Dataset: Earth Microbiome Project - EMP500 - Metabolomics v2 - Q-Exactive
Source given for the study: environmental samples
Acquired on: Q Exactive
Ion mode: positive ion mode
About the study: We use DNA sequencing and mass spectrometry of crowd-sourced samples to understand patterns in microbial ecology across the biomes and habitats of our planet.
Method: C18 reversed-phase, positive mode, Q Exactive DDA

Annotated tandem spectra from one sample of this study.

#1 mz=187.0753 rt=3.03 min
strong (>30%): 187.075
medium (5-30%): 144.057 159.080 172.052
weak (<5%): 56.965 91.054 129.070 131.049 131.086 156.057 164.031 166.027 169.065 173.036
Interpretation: Composition C12H11O2+; not identified further.
Peak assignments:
- m/z 187.075 C12H11O2+ (precursor)
- m/z 172.052 C11H8O2+•
- m/z 169.065 C12H9O+ (loss of H2O)
- m/z 159.080 C11H11O+ (loss of CO)
- m/z 144.057 C10H8O+•
- m/z 131.086 C10H11+ (loss of C2O2)
- m/z 131.049 C9H7O+ (loss of C3H4O)
- m/z 129.070 C10H9+ (loss of C2H2O2)
- m/z 91.054 C7H7+ (loss of C5H4O2)

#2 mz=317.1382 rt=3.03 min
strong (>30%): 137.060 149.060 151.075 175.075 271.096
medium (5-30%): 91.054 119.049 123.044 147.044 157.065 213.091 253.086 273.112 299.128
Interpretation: Likely formula C18H20O5 ([M+H]+, ion C18H21O5+).
Peak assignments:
- m/z 299.128 C18H19O4+ (loss of H2O)
- m/z 273.112 C16H17O4+ (loss of C2H4O)
- m/z 271.096 C16H15O4+ (loss of C2H6O)
- m/z 253.086 C16H13O3+ (loss of C2H8O2)
- m/z 213.091 C14H13O2+
- m/z 175.075 C11H11O2+
- m/z 157.065 C11H9O+
- m/z 151.075 C9H11O2+
- m/z 149.060 C9H9O2+
- m/z 147.044 C9H7O2+
- m/z 137.060 C8H9O2+
- m/z 123.044 C7H7O2+
- m/z 119.049 C8H7O+
- m/z 91.054 C7H7+

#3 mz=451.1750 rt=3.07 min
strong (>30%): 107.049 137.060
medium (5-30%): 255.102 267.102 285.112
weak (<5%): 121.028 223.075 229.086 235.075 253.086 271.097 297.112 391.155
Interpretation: Composition C26H27O7+; not identified further.
Peak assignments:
- m/z 285.112 C17H17O4+
- m/z 267.102 C17H15O3+
- m/z 255.102 C16H15O3+
- m/z 137.060 C8H9O2+
- m/z 107.049 C7H7O+

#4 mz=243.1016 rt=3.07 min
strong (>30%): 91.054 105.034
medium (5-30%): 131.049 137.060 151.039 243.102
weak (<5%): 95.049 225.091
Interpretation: Composition C15H15O3+; not identified further.
Peak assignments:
- m/z 243.102 C15H15O3+ (precursor)
- m/z 151.039 C8H7O3+ (loss of C7H8)
- m/z 137.060 C8H9O2+
- m/z 131.049 C9H7O+
- m/z 105.034 C7H5O+
- m/z 91.054 C7H7+

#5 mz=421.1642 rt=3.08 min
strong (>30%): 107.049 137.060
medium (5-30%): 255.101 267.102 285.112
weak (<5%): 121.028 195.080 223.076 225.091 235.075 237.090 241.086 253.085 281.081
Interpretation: Composition C25H25O6+; not identified further.
Peak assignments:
- m/z 285.112 C17H17O4+
- m/z 267.102 C17H15O3+
- m/z 255.101 C16H15O3+
- m/z 237.090 C16H13O2+
- m/z 137.060 C8H9O2+
- m/z 107.049 C7H7O+

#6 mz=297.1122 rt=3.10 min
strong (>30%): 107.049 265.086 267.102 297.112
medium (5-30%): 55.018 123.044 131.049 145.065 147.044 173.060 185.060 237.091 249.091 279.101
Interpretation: Composition C18H17O4+; not identified further.
Peak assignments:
- m/z 297.112 C18H17O4+ (precursor)
- m/z 279.101 C18H15O3+ (loss of H2O)
- m/z 267.102 C17H15O3+ (loss of CH2O)
- m/z 265.086 C17H13O3+ (loss of CH4O)
- m/z 249.091 C17H13O2+ (loss of CH4O2)
- m/z 237.091 C16H13O2+ (loss of C2H4O2)
- m/z 185.060 C12H9O2+
- m/z 173.060 C11H9O2+
- m/z 147.044 C9H7O2+
- m/z 145.065 C10H9O+
- m/z 131.049 C9H7O+
- m/z 123.044 C7H7O2+
- m/z 107.049 C7H7O+
- m/z 55.018 C3H3O+

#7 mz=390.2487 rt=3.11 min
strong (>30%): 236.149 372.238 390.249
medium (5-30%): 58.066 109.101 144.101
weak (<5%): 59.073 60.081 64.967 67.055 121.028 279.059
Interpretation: Formula only (level 4): C19H35NO7, [M+H]+.
Peak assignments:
- m/z 390.249 C19H36NO7+ (precursor)
- m/z 372.238 C19H34NO6+ (loss of H2O)
- m/z 236.149 C10H22NO5+
- m/z 144.101 C7H14NO2+
- m/z 121.028 C7H5O2+
- m/z 109.101 C8H13+
- m/z 67.055 C5H7+
- m/z 60.081 C3H10N+
- m/z 58.066 C3H8N+

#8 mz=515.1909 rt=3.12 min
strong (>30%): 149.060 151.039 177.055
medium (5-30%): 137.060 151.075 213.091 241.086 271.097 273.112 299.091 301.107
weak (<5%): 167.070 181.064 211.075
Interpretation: Ion formula probably C27H31O10+.
Peak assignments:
- m/z 301.107 C17H17O5+
- m/z 299.091 C17H15O5+
- m/z 273.112 C16H17O4+
- m/z 271.097 C16H15O4+
- m/z 241.086 C15H13O3+
- m/z 213.091 C14H13O2+
- m/z 181.064 C13H9O+
- m/z 177.055 C10H9O3+
- m/z 151.075 C9H11O2+
- m/z 151.039 C8H7O3+
- m/z 149.060 C9H9O2+
- m/z 137.060 C8H9O2+

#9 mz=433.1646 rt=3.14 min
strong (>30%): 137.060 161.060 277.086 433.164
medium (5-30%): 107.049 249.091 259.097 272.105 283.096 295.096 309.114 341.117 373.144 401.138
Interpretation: Composition C26H25O6+; not identified further.
Peak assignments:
- m/z 433.164 C26H25O6+ (precursor)
- m/z 401.138 C25H21O5+ (loss of CH4O)
- m/z 373.144 C24H21O4+ (loss of C2H4O2)
- m/z 341.117 C23H17O3+ (loss of C3H8O3)
- m/z 295.096 C18H15O4+
- m/z 283.096 C17H15O4+
- m/z 277.086 C18H13O3+
- m/z 259.097 C15H15O4+
- m/z 249.091 C17H13O2+
- m/z 161.060 C10H9O2+
- m/z 137.060 C8H9O2+
- m/z 107.049 C7H7O+

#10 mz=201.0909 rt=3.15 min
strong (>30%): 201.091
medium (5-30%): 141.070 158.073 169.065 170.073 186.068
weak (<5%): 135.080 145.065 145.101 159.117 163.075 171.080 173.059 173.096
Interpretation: Composition C13H13O2+; not identified further.
Peak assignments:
- m/z 201.091 C13H13O2+ (precursor)
- m/z 186.068 C12H10O2+•
- m/z 173.096 C12H13O+ (loss of CO)
- m/z 173.059 C11H9O2+ (loss of C2H4)
- m/z 171.080 C12H11O+ (loss of CH2O)
- m/z 170.073 C12H10O+•
- m/z 169.065 C12H9O+ (loss of CH4O)
- m/z 163.075 C10H11O2+ (loss of C3H2)
- m/z 158.073 C11H10O+•
- m/z 145.101 C11H13+ (loss of C2O2)
- m/z 145.065 C10H9O+ (loss of C3H4O)
- m/z 141.070 C11H9+ (loss of C2H4O2)
- m/z 135.080 C9H11O+ (loss of C4H2O)

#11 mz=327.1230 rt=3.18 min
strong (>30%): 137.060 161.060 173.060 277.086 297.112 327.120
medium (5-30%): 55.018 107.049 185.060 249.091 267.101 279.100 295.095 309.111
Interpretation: No confident match or formula.

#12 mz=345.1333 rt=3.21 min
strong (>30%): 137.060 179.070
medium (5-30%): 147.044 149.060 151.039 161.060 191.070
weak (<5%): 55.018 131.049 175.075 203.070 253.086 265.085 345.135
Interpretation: Composition C19H21O6+; not identified further.
Peak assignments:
- m/z 345.135 C19H21O6+ (precursor)
- m/z 191.070 C11H11O3+
- m/z 179.070 C10H11O3+
- m/z 175.075 C11H11O2+
- m/z 161.060 C10H9O2+
- m/z 151.039 C8H7O3+
- m/z 149.060 C9H9O2+
- m/z 147.044 C9H7O2+
- m/z 137.060 C8H9O2+
- m/z 55.018 C3H3O+

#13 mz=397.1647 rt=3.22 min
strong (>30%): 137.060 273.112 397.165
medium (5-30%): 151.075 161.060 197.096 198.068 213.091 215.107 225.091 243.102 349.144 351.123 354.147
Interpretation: Composition C23H25O6+; not identified further.
Peak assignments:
- m/z 397.165 C23H25O6+ (precursor)
- m/z 354.147 C21H22O5+•
- m/z 351.123 C21H19O5+ (loss of C2H6O)
- m/z 349.144 C22H21O4+ (loss of CH4O2)
- m/z 273.112 C16H17O4+
- m/z 243.102 C15H15O3+
- m/z 225.091 C15H13O2+
- m/z 215.107 C14H15O2+
- m/z 213.091 C14H13O2+
- m/z 197.096 C14H13O+
- m/z 161.060 C10H9O2+
- m/z 151.075 C9H11O2+
- m/z 137.060 C8H9O2+

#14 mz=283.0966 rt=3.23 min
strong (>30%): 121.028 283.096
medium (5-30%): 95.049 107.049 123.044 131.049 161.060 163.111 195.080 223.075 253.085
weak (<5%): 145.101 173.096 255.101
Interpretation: Composition C17H15O4+; not identified further.
Peak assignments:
- m/z 283.096 C17H15O4+ (precursor)
- m/z 253.085 C16H13O3+ (loss of CH2O)
- m/z 223.075 C15H11O2+ (loss of C2H4O2)
- m/z 195.080 C14H11O+ (loss of C3H4O3)
- m/z 161.060 C10H9O2+
- m/z 131.049 C9H7O+
- m/z 123.044 C7H7O2+
- m/z 121.028 C7H5O2+
- m/z 107.049 C7H7O+
- m/z 95.049 C6H7O+

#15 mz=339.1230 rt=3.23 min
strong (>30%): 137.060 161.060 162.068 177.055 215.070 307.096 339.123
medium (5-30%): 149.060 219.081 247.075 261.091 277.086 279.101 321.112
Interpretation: Composition C20H19O5+; not identified further.
Peak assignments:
- m/z 339.123 C20H19O5+ (precursor)
- m/z 321.112 C20H17O4+ (loss of H2O)
- m/z 307.096 C19H15O4+ (loss of CH4O)
- m/z 279.101 C18H15O3+ (loss of C2H4O2)
- m/z 277.086 C18H13O3+ (loss of C2H6O2)
- m/z 261.091 C18H13O2+ (loss of C2H6O3)
- m/z 247.075 C17H11O2+ (loss of C3H8O3)
- m/z 219.081 C16H11O+
- m/z 215.070 C13H11O3+
- m/z 177.055 C10H9O3+
- m/z 162.068 C10H10O2+•
- m/z 161.060 C10H9O2+
- m/z 149.060 C9H9O2+
- m/z 137.060 C8H9O2+

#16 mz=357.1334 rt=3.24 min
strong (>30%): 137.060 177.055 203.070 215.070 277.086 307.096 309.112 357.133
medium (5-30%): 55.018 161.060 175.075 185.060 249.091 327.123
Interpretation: Composition C20H21O6+; not identified further.
Peak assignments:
- m/z 357.133 C20H21O6+ (precursor)
- m/z 327.123 C19H19O5+ (loss of CH2O)
- m/z 309.112 C19H17O4+ (loss of CH4O2)
- m/z 307.096 C19H15O4+ (loss of CH6O2)
- m/z 277.086 C18H13O3+ (loss of C2H8O3)
- m/z 249.091 C17H13O2+
- m/z 215.070 C13H11O3+
- m/z 203.070 C12H11O3+
- m/z 185.060 C12H9O2+
- m/z 177.055 C10H9O3+
- m/z 175.075 C11H11O2+
- m/z 161.060 C10H9O2+
- m/z 137.060 C8H9O2+
- m/z 55.018 C3H3O+

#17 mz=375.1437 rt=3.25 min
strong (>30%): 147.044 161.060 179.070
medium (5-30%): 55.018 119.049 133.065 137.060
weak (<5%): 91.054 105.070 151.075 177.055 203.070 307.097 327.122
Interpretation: Likely formula C20H22O7 ([M+H]+, ion C20H23O7+).
Peak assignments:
- m/z 203.070 C12H11O3+
- m/z 179.070 C10H11O3+
- m/z 161.060 C10H9O2+
- m/z 147.044 C9H7O2+
- m/z 137.060 C8H9O2+
- m/z 133.065 C9H9O+
- m/z 119.049 C8H7O+
- m/z 105.070 C8H9+
- m/z 55.018 C3H3O+
Chance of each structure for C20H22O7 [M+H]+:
- Erythro-Guaiacylglycerol-beta-coniferyl aldehyde ether, COc1cc(C(O)C(CO)Oc2ccc(C=CC=O)cc2OC)ccc1O 0.21
- COc1cc(C(O)C(O)COc2ccc(C=CC=O)cc2OC)ccc1O 0.12
- something else 0.67

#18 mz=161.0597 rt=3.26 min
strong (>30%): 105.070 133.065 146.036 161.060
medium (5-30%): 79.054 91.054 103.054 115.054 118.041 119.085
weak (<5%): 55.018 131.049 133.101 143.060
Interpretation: Composition C10H9O2+; not identified further. Class: Cinnamic acids and derivatives. Possibly an in-source product of 15.
Peak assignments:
- m/z 161.060 C10H9O2+ (precursor)
- m/z 146.036 C9H6O2+•
- m/z 133.065 C9H9O+ (loss of CO)
- m/z 131.049 C9H7O+ (loss of CH2O)
- m/z 118.041 C8H6O+•
- m/z 115.054 C9H7+ (loss of CH2O2)
- m/z 105.070 C8H9+ (loss of C2O2)
- m/z 103.054 C8H7+ (loss of C2H2O2)
- m/z 91.054 C7H7+ (loss of C3H2O2)
- m/z 79.054 C6H7+ (loss of C4H2O2)
- m/z 55.018 C3H3O+

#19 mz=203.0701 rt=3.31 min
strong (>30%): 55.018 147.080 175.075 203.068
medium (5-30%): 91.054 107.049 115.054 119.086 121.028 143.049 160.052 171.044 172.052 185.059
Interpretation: No annotation.

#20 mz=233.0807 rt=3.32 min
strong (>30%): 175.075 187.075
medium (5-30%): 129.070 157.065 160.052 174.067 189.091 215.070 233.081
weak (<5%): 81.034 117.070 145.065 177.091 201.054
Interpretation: Likely formula C13H12O4 ([M+H]+, ion C13H13O4+).
Peak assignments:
- m/z 233.081 C13H13O4+ (precursor)
- m/z 215.070 C13H11O3+ (loss of H2O)
- m/z 189.091 C12H13O2+ (loss of CO2)
- m/z 187.075 C12H11O2+ (loss of CH2O2)
- m/z 175.075 C11H11O2+ (loss of C2H2O2)
- m/z 174.067 C11H10O2+•
- m/z 157.065 C11H9O+ (loss of C2H4O3)
- m/z 129.070 C10H9+

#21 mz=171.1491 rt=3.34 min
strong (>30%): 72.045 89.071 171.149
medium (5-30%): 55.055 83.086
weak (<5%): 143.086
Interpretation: Likely formula C9H18N2O ([M+H]+, ion C9H19N2O+).
Peak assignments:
- m/z 171.149 C9H19N2O+ (precursor)
- m/z 89.071 C3H9N2O+ (loss of C6H10)
- m/z 83.086 C6H11+ (loss of C3H8N2O)
- m/z 72.045 C3H6NO+ (loss of C6H13N)
- m/z 55.055 C4H7+
Chance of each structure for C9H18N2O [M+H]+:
- 3-Cyclohexyl-1,1-dimethylurea, CN(C)C(=O)NC1CCCCC1 0.24
- something else 0.76

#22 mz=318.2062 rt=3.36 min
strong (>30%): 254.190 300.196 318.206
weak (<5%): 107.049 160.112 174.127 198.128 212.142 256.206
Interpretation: Composition C19H28NO3+; not identified further.
Peak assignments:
- m/z 318.206 C19H28NO3+ (precursor)
- m/z 300.196 C19H26NO2+ (loss of H2O)
- m/z 254.190 C18H24N+ (loss of CH2O2 + H2O)

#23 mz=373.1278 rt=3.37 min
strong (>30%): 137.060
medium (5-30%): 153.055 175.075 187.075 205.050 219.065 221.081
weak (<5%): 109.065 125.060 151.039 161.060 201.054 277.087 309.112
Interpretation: Composition C20H21O7+; not identified further.
Peak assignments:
- m/z 309.112 C19H17O4+ (loss of CH2O2 + H2O)
- m/z 221.081 C12H13O4+
- m/z 219.065 C12H11O4+
- m/z 205.050 C11H9O4+
- m/z 187.075 C12H11O2+
- m/z 175.075 C11H11O2+
- m/z 161.060 C10H9O2+
- m/z 153.055 C8H9O3+
- m/z 137.060 C8H9O2+
- m/z 125.060 C7H9O2+

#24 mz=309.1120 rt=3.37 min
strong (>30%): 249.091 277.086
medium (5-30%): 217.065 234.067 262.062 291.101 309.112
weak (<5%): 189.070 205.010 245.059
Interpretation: Likely formula C19H16O4 ([M+H]+, ion C19H17O4+).
Peak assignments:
- m/z 309.112 C19H17O4+ (precursor)
- m/z 291.101 C19H15O3+ (loss of H2O)
- m/z 277.086 C18H13O3+ (loss of CH4O)
- m/z 262.062 C17H10O3+•
- m/z 249.091 C17H13O2+ (loss of C2H4O2)
- m/z 217.065 C16H9O+ (loss of C3H8O3)

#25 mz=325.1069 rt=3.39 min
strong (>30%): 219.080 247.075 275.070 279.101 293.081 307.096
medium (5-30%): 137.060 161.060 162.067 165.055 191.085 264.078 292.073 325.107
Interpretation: Composition C19H17O5+; not identified further.
Peak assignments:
- m/z 325.107 C19H17O5+ (precursor)
- m/z 307.096 C19H15O4+ (loss of H2O)
- m/z 293.081 C18H13O4+ (loss of CH4O)
- m/z 292.073 C18H12O4+•
- m/z 279.101 C18H15O3+ (loss of CH2O2)
- m/z 275.070 C18H11O3+ (loss of CH6O2)
- m/z 264.078 C17H12O3+•
- m/z 247.075 C17H11O2+ (loss of C2H6O3)
- m/z 219.080 C16H11O+
- m/z 191.085 C15H11+
- m/z 165.055 C9H9O3+
- m/z 162.067 C10H10O2+•
- m/z 161.060 C10H9O2+
- m/z 137.060 C8H9O2+

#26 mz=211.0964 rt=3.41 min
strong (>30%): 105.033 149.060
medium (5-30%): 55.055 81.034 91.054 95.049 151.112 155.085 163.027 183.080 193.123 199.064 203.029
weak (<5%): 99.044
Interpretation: Likely formula C11H14O4 ([M+H]+, ion C11H15O4+). Class: Benzene and substituted derivatives.
Peak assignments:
- m/z 149.060 C9H9O2+ (loss of C2H6O2)
- m/z 105.033 C7H5O+
- m/z 99.044 C5H7O2+
- m/z 95.049 C6H7O+
- m/z 91.054 C7H7+
- m/z 81.034 C5H5O+
- m/z 55.055 C4H7+
Chance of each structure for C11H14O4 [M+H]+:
- 2-(2-Hydroxyethoxy)ethyl benzoate, O=C(OCCOCCO)c1ccccc1 0.37
- something else 0.63

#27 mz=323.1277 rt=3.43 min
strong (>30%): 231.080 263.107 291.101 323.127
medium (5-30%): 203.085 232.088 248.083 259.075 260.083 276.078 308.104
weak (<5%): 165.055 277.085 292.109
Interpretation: Composition C20H19O4+; not identified further.
Peak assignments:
- m/z 323.127 C20H19O4+ (precursor)
- m/z 291.101 C19H15O3+ (loss of CH4O)
- m/z 276.078 C18H12O3+•
- m/z 263.107 C18H15O2+ (loss of C2H4O2)
- m/z 259.075 C18H11O2+ (loss of C2H8O2)
- m/z 231.080 C17H11O+ (loss of C3H8O3)
- m/z 203.085 C16H11+
- m/z 165.055 C9H9O3+

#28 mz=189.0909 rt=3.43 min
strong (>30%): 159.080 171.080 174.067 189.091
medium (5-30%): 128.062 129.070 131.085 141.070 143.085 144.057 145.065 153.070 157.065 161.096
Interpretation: Composition C12H13O2+; not identified further.
Peak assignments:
- m/z 189.091 C12H13O2+ (precursor)
- m/z 174.067 C11H10O2+•
- m/z 171.080 C12H11O+ (loss of H2O)
- m/z 161.096 C11H13O+ (loss of CO)
- m/z 159.080 C11H11O+ (loss of CH2O)
- m/z 157.065 C11H9O+ (loss of CH4O)
- m/z 153.070 C12H9+ (loss of 2 H2O)
- m/z 145.065 C10H9O+ (loss of C2H4O)
- m/z 144.057 C10H8O+•
- m/z 143.085 C11H11+ (loss of CH2O2)
- m/z 141.070 C11H9+ (loss of CH4O2)
- m/z 131.085 C10H11+ (loss of C2H2O2)
- m/z 129.070 C10H9+ (loss of C2H4O2)
- m/z 128.062 C10H8+•

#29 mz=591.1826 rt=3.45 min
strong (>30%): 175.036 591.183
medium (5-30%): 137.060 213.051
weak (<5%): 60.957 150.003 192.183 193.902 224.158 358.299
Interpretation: No confident match or formula.

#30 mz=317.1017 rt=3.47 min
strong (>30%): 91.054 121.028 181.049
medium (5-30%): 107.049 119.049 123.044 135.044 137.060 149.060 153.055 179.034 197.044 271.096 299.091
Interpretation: Likely formula C17H16O6 ([M+H]+, ion C17H17O6+).
Peak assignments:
- m/z 299.091 C17H15O5+ (loss of H2O)
- m/z 271.096 C16H15O4+ (loss of CH2O2)
- m/z 197.044 C9H9O5+
- m/z 181.049 C9H9O4+
- m/z 179.034 C9H7O4+
- m/z 153.055 C8H9O3+
- m/z 149.060 C9H9O2+
- m/z 137.060 C8H9O2+
- m/z 135.044 C8H7O2+
- m/z 123.044 C7H7O2+
- m/z 121.028 C7H5O2+
- m/z 119.049 C8H7O+
- m/z 107.049 C7H7O+
- m/z 91.054 C7H7+
Chance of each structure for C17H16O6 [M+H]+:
- 6-Methyl-7-O-methylaromadendrin, COc1cc2c(c(O)c1C)C(=O)C(O)C(c1ccc(O)cc1)O2 0.09
- COc1c(C)c(O)cc2c1OC(c1ccccc1O)C(O)C2=O 0.06
- COc1cc2c(c(O)c1C)C(=O)C(O)C(c1ccccc1O)O2 0.05
- 2,3,5,7-tetrahydroxy-6,8-dimethyl-2-phenyl-3H-chromen-4-one, Cc1c(O)c(C)c2c(c1O)C(=O)C(O)C(O)(c1ccccc1)O2 0.04
- something else 0.76
